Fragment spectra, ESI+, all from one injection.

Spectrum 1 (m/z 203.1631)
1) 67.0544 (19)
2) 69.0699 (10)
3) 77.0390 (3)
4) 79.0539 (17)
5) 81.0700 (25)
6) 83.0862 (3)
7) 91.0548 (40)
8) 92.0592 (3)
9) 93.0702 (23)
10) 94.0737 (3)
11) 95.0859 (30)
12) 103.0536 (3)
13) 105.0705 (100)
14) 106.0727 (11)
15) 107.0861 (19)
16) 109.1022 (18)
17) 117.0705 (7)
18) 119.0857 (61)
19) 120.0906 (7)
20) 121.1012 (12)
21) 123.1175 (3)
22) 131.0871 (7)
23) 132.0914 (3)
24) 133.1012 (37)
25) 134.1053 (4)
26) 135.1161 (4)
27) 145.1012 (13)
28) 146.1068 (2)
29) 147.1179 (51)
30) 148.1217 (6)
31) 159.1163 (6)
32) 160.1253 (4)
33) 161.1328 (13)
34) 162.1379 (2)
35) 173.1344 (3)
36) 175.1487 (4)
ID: Composition C11H23O3+; not identified further. Confidence 0.97. Retention time: 954 s.
Peak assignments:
  67.0544: C5H7+
  69.0699: C5H9+
  79.0539: C6H7+
  81.0700: C6H9+
  91.0548: C7H7+
  93.0702: C7H9+
  95.0859: C7H11+
  105.0705: C8H9+ (C3H14O3 lost)
  107.0861: C8H11+ (C3H12O3 lost)
  109.1022: C8H13+ (C3H10O3 lost)
  119.0857: C9H11+ (C2H12O3 lost)
  121.1012: C9H13+ (C2H10O3 lost)
  133.1012: C10H13+ (CH10O3 lost)
  135.1161: C10H15+ (CH8O3 lost)

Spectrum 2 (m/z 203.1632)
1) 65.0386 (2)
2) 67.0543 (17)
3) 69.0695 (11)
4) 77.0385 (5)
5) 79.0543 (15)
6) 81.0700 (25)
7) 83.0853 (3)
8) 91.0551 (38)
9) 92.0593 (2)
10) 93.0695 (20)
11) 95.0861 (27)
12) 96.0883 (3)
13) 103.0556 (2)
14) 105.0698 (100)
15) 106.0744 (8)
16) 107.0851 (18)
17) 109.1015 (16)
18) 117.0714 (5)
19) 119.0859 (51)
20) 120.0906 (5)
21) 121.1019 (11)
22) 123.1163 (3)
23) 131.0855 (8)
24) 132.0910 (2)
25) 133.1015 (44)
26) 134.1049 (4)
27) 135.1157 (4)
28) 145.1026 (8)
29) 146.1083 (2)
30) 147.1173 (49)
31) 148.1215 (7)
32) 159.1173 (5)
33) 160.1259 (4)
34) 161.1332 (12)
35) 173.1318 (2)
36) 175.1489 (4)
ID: Composition C11H23O3+; not identified further. Confidence 0.97. Retention time: 957 s.
Peak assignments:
  67.0543: C5H7+
  69.0695: C5H9+
  77.0385: C6H5+
  79.0543: C6H7+
  81.0700: C6H9+
  91.0551: C7H7+
  93.0695: C7H9+
  95.0861: C7H11+
  105.0698: C8H9+ (C3H14O3 lost)
  107.0851: C8H11+ (C3H12O3 lost)
  109.1015: C8H13+ (C3H10O3 lost)
  119.0859: C9H11+ (C2H12O3 lost)
  121.1019: C9H13+ (C2H10O3 lost)
  133.1015: C10H13+ (CH10O3 lost)

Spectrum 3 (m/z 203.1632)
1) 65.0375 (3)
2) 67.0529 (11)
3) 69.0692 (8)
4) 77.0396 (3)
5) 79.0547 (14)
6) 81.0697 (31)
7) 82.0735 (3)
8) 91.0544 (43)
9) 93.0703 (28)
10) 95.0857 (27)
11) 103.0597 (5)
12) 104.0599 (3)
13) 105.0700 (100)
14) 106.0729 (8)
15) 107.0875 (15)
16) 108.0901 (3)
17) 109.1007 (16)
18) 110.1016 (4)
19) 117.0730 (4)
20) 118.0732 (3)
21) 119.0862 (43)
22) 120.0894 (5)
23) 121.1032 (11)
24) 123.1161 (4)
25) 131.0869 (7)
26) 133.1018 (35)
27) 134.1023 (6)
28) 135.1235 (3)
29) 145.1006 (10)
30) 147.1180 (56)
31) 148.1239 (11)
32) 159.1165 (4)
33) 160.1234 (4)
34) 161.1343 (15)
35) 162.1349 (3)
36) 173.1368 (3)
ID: Composition C11H23O3+; not identified further. Confidence 0.97. Retention time: 952 s.
Peak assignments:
  67.0529: C5H7+
  69.0692: C5H9+
  79.0547: C6H7+
  81.0697: C6H9+
  91.0544: C7H7+
  93.0703: C7H9+
  95.0857: C7H11+
  105.0700: C8H9+ (C3H14O3 lost)
  109.1007: C8H13+ (C3H10O3 lost)
  119.0862: C9H11+ (C2H12O3 lost)
  123.1161: C9H15+ (C2H8O3 lost)
  133.1018: C10H13+ (CH10O3 lost)

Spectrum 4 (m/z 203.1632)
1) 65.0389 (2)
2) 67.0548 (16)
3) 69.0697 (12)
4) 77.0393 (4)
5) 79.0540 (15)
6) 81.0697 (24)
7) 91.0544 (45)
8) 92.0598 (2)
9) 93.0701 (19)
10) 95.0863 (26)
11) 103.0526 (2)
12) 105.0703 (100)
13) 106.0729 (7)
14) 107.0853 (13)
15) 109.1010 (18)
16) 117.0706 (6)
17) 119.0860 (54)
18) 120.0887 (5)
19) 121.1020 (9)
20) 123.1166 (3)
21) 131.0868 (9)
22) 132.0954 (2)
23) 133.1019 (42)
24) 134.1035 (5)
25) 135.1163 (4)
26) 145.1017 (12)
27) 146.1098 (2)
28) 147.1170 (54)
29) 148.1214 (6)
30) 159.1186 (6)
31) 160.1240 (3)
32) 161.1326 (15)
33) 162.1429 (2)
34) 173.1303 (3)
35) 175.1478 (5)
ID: Composition C11H23O3+; not identified further. Confidence 0.97. Retention time: 956 s.
Peak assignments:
  67.0548: C5H7+
  69.0697: C5H9+
  77.0393: C6H5+
  79.0540: C6H7+
  81.0697: C6H9+
  91.0544: C7H7+
  93.0701: C7H9+
  95.0863: C7H11+
  105.0703: C8H9+ (C3H14O3 lost)
  107.0853: C8H11+ (C3H12O3 lost)
  109.1010: C8H13+ (C3H10O3 lost)
  119.0860: C9H11+ (C2H12O3 lost)
  121.1020: C9H13+ (C2H10O3 lost)
  133.1019: C10H13+ (CH10O3 lost)

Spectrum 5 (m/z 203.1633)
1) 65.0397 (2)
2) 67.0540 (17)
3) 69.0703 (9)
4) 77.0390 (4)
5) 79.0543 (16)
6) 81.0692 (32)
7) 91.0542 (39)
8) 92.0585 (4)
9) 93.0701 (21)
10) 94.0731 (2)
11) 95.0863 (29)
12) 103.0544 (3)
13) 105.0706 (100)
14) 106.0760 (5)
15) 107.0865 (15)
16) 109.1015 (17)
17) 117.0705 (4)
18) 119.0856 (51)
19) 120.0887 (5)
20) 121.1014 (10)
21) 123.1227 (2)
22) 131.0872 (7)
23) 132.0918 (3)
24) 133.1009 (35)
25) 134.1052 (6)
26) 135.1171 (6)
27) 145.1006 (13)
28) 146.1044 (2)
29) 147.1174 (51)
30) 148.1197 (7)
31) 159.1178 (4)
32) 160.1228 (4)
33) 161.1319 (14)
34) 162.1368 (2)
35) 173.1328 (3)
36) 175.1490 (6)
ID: Composition C11H23O3+; not identified further. Confidence 0.97. Retention time: 954 s.
Peak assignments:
  67.0540: C5H7+
  69.0703: C5H9+
  77.0390: C6H5+
  79.0543: C6H7+
  81.0692: C6H9+
  91.0542: C7H7+
  93.0701: C7H9+
  95.0863: C7H11+
  105.0706: C8H9+ (C3H14O3 lost)
  107.0865: C8H11+ (C3H12O3 lost)
  109.1015: C8H13+ (C3H10O3 lost)
  119.0856: C9H11+ (C2H12O3 lost)
  121.1014: C9H13+ (C2H10O3 lost)
  133.1009: C10H13+ (CH10O3 lost)
  135.1171: C10H15+ (CH8O3 lost)

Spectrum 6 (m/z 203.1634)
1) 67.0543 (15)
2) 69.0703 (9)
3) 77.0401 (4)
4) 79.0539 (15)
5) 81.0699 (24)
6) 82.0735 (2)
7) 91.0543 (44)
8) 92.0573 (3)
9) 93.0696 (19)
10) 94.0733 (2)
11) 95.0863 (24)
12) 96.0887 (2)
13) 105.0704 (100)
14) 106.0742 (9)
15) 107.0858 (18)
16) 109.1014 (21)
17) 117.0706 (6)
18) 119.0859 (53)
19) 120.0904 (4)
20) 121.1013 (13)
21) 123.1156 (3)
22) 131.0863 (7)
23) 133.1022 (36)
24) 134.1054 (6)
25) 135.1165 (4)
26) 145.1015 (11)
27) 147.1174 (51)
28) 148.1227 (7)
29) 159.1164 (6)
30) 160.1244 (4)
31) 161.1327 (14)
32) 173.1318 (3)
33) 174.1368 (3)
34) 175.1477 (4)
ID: Composition C11H23O3+; not identified further. Confidence 0.97. Retention time: 955 s.
Peak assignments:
  67.0543: C5H7+
  69.0703: C5H9+
  77.0401: C6H5+
  79.0539: C6H7+
  81.0699: C6H9+
  91.0543: C7H7+
  93.0696: C7H9+
  95.0863: C7H11+
  105.0704: C8H9+ (C3H14O3 lost)
  107.0858: C8H11+ (C3H12O3 lost)
  109.1014: C8H13+ (C3H10O3 lost)
  119.0859: C9H11+ (C2H12O3 lost)
  121.1013: C9H13+ (C2H10O3 lost)
  133.1022: C10H13+ (CH10O3 lost)
  135.1165: C10H15+ (CH8O3 lost)

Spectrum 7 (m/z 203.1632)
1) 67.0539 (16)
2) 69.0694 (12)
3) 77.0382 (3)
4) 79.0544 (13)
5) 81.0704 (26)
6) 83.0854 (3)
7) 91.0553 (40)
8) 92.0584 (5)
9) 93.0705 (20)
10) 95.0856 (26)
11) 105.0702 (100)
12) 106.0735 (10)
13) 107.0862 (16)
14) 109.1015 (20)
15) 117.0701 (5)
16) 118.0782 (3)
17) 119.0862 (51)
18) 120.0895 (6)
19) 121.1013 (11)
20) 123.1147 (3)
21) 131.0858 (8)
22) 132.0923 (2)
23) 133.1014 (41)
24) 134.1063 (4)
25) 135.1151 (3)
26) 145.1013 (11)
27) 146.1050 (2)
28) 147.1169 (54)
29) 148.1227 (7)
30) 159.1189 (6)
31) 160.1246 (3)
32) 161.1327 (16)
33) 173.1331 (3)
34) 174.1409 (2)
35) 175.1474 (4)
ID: Composition C11H23O3+; not identified further. Confidence 0.97. Retention time: 958 s.
Peak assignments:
  67.0539: C5H7+
  69.0694: C5H9+
  79.0544: C6H7+
  81.0704: C6H9+
  91.0553: C7H7+
  93.0705: C7H9+
  95.0856: C7H11+
  105.0702: C8H9+ (C3H14O3 lost)
  107.0862: C8H11+ (C3H12O3 lost)
  109.1015: C8H13+ (C3H10O3 lost)
  119.0862: C9H11+ (C2H12O3 lost)
  121.1013: C9H13+ (C2H10O3 lost)
  133.1014: C10H13+ (CH10O3 lost)

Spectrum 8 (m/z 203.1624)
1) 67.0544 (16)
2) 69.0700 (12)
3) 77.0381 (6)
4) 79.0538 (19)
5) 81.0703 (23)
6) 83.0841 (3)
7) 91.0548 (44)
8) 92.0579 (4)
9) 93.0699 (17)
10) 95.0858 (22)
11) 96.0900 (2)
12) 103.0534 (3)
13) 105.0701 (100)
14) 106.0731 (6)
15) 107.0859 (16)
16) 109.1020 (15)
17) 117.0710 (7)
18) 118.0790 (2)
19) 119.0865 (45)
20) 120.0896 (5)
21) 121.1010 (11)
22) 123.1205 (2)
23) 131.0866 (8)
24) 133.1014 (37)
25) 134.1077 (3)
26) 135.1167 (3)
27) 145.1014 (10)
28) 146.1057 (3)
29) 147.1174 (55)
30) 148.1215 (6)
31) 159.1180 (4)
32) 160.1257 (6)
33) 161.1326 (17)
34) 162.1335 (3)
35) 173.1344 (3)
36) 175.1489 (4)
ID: Composition C11H23O3+; not identified further. Confidence 0.97. Retention time: 959 s.
Peak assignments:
  67.0544: C5H7+
  69.0700: C5H9+
  77.0381: C6H5+
  79.0538: C6H7+
  81.0703: C6H9+
  91.0548: C7H7+
  93.0699: C7H9+
  95.0858: C7H11+
  105.0701: C8H9+ (C3H14O3 lost)
  107.0859: C8H11+ (C3H12O3 lost)
  109.1020: C8H13+ (C3H10O3 lost)
  119.0865: C9H11+ (C2H12O3 lost)
  121.1010: C9H13+ (C2H10O3 lost)
  133.1014: C10H13+ (CH10O3 lost)

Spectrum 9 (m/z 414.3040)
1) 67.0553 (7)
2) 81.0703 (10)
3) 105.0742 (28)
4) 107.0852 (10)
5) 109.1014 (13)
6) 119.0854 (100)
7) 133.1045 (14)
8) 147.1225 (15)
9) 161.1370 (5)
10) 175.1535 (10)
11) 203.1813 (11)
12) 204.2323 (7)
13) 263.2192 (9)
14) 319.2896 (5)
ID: Composition C26H40NO3+; not identified further. Confidence 0.93. Retention time: 1086 s.
Peak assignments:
  67.0553: C5H7+
  81.0703: C6H9+
  107.0852: C8H11+
  109.1014: C8H13+
  119.0854: C9H11+
  203.1813: C15H23+

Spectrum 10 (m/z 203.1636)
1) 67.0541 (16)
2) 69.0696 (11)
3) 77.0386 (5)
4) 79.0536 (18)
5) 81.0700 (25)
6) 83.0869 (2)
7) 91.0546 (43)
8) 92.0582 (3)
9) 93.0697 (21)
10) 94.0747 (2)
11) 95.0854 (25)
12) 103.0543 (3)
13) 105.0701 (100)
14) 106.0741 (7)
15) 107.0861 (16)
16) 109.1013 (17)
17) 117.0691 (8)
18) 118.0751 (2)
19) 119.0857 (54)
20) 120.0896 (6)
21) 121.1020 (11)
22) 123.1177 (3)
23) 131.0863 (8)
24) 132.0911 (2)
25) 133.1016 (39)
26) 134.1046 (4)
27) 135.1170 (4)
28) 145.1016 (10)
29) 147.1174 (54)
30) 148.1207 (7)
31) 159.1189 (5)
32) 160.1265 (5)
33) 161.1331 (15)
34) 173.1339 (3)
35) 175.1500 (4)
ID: Composition C11H23O3+; not identified further. Confidence 0.97. Retention time: 959 s.
Peak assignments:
  67.0541: C5H7+
  69.0696: C5H9+
  77.0386: C6H5+
  79.0536: C6H7+
  81.0700: C6H9+
  91.0546: C7H7+
  93.0697: C7H9+
  95.0854: C7H11+
  105.0701: C8H9+ (C3H14O3 lost)
  107.0861: C8H11+ (C3H12O3 lost)
  109.1013: C8H13+ (C3H10O3 lost)
  119.0857: C9H11+ (C2H12O3 lost)
  121.1020: C9H13+ (C2H10O3 lost)
  133.1016: C10H13+ (CH10O3 lost)

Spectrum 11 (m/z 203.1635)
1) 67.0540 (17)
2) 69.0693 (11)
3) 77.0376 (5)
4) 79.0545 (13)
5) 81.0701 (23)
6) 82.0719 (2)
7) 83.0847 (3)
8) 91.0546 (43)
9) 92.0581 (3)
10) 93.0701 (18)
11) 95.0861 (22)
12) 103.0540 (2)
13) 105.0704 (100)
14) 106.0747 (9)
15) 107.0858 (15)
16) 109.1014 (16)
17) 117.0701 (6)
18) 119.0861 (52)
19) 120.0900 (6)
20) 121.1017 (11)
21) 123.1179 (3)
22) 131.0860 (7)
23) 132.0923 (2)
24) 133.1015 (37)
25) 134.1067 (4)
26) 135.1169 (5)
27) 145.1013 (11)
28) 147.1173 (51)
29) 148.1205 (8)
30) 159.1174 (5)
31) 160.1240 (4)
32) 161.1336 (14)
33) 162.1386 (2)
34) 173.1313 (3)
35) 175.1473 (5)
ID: Composition C11H23O3+; not identified further. Confidence 0.97. Retention time: 956 s.
Peak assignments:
  67.0540: C5H7+
  69.0693: C5H9+
  77.0376: C6H5+
  79.0545: C6H7+
  81.0701: C6H9+
  91.0546: C7H7+
  93.0701: C7H9+
  95.0861: C7H11+
  105.0704: C8H9+ (C3H14O3 lost)
  107.0858: C8H11+ (C3H12O3 lost)
  109.1014: C8H13+ (C3H10O3 lost)
  119.0861: C9H11+ (C2H12O3 lost)
  121.1017: C9H13+ (C2H10O3 lost)
  133.1015: C10H13+ (CH10O3 lost)
  135.1169: C10H15+ (CH8O3 lost)

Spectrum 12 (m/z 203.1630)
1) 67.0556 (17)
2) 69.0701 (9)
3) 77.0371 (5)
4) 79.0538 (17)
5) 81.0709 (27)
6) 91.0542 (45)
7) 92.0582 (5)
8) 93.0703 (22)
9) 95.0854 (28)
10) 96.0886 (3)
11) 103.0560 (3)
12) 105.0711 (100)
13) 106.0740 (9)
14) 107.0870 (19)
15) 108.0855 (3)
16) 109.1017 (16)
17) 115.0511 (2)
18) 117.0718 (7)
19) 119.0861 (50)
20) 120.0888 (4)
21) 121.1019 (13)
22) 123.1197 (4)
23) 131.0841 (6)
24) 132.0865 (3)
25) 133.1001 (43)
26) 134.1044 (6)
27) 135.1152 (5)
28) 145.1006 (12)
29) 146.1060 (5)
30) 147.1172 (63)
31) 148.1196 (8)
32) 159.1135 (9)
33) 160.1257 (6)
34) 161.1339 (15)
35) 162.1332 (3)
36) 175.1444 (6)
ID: Composition C11H23O3+; not identified further. Confidence 0.97. Retention time: 953 s.
Peak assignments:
  67.0556: C5H7+
  69.0701: C5H9+
  77.0371: C6H5+
  79.0538: C6H7+
  81.0709: C6H9+
  91.0542: C7H7+
  93.0703: C7H9+
  95.0854: C7H11+
  105.0711: C8H9+ (C3H14O3 lost)
  107.0870: C8H11+ (C3H12O3 lost)
  109.1017: C8H13+ (C3H10O3 lost)
  119.0861: C9H11+ (C2H12O3 lost)
  121.1019: C9H13+ (C2H10O3 lost)
  133.1001: C10H13+ (CH10O3 lost)
  135.1152: C10H15+ (CH8O3 lost)

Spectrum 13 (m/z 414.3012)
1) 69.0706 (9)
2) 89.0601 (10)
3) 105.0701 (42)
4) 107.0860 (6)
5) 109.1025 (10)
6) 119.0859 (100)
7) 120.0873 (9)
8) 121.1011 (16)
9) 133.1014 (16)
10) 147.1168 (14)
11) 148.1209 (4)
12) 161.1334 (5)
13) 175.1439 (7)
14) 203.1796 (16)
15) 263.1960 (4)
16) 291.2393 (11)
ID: Composition C26H40NO3+; not identified further. Confidence 0.90. Retention time: 1090 s.
Peak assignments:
  69.0706: C5H9+
  105.0701: C8H9+
  107.0860: C8H11+
  109.1025: C8H13+
  119.0859: C9H11+
  121.1011: C9H13+
  133.1014: C10H13+
  147.1168: C11H15+
  161.1334: C12H17+
  203.1796: C15H23+

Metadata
Organism: Eremophila fallax
Mass spectrometer: micrOTOF-Q II
Sample metadata: material: leaf extract; phylogenetic clade: ag; setting: eremean
Data set: Plant tribe Myoporeae: 291 species and subspecies
Repository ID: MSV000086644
